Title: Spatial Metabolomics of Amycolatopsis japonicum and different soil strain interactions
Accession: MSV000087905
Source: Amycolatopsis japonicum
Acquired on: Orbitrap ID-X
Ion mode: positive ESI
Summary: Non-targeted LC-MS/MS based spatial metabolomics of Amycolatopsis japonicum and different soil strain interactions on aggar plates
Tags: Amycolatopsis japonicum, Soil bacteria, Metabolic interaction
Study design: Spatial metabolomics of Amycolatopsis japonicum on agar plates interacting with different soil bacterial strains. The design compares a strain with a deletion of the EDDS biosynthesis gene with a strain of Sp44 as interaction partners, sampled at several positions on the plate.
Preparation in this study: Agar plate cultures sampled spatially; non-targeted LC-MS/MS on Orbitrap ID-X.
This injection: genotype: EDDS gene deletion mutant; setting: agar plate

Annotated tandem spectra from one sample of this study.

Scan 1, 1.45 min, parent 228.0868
81.0334	10	C5H5O+ loss of C5H9NO4
84.0443	24	C4H6NO+ loss of C6H8O4
85.0283	31	C4H5O2+ loss of C6H9NO3
96.0444	10	C5H6NO+ loss of C5H8O4
97.0522	35
98.0600	38	C5H8NO+ loss of C5H6O4
108.0807	45	C7H10N+ loss of C3H4O5
122.0600	15	C7H8NO+ loss of C3H6O4
136.0757	100	C8H10NO+ loss of C2H4O4
154.0863	7	C8H12NO2+ loss of C2H2O3
164.0706	32	C9H10NO2+ loss of CH2O2 + H2O
182.0813	29	C9H12NO3+ loss of CH2O2
210.0764	9	C10H12NO4+ loss of H2O
228.0869	14	C10H14NO5+ precursor
Interpretation: Ion formula C10H14NO5+; adduct and structure open. Likely class: Carboxylic acids and derivatives.

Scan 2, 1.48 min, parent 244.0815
82.0649	31	C5H8N+ loss of C5H6O6
84.0441	100	C4H6NO+ loss of C6H8O5
85.0282	14	C4H5O2+ loss of C6H9NO4
85.0645	33	C5H9O+ loss of C5H5NO5
96.0442	12	C5H6NO+ loss of C5H8O5
110.0599	21	C6H8NO+ loss of C4H6O5
114.0548	13	C5H8NO2+ loss of C5H6O4
128.0704	14	C6H10NO2+ loss of C4H4O4
130.0499	9	C5H8NO3+ loss of C5H6O3
130.9789	27
152.0706	26	C8H10NO2+ loss of C2H4O4
156.0654	27	C7H10NO3+ loss of C3H4O3
180.0657	11	C9H10NO3+ loss of CH2O2 + H2O
203.0006	12
Interpretation: Ion formula C10H14NO6+; adduct and structure open. Likely class: Carboxylic acids and derivatives.
Candidates for C10H13NO6 [M+H]+, with the chance of each: 0.11 2-(2,6-dioxopiperidin-1-yl)pentanedioic acid, O=C(O)CCC(C(=O)O)N1C(=O)CCCC1=O; 0.89 other

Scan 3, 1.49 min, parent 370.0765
85.0281	65	C4H5O2+
131.0343	10	C5H7O4+
148.0393	24	C8H6NO2+
150.0547	13	C8H8NO2+
158.0237	6
166.0500	32	C8H8NO3+
176.0710	6	C10H10NO2+ loss of C5H6O8
194.0446	48	C9H8NO4+ loss of C6H8O6
196.0603	13	C9H10NO4+ loss of C6H6O6
222.0400	100	C10H8NO5+ loss of C5H8O5
240.0507	83	C10H10NO6+ loss of C5H6O4
252.1631	6
274.0410	6
324.0713	7	C14H14NO8+ loss of CH2O2
Interpretation: Ion formula probably C15H16NO10+.
